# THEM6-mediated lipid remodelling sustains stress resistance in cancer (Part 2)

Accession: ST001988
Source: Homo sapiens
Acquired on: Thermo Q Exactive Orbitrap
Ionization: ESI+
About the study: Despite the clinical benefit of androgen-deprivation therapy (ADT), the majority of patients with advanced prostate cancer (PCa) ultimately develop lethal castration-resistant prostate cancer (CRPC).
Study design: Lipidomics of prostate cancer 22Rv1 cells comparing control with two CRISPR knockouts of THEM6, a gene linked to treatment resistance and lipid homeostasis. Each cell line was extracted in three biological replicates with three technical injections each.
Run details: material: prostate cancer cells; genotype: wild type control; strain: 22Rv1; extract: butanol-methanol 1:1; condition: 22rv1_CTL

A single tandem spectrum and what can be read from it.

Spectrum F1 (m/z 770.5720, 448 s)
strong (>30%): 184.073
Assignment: Composition C43H81NO8P+; not identified further. Class: Glycerophospholipids. Confidence 0.90.
Peaks:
184.073 C5H15NO4P+
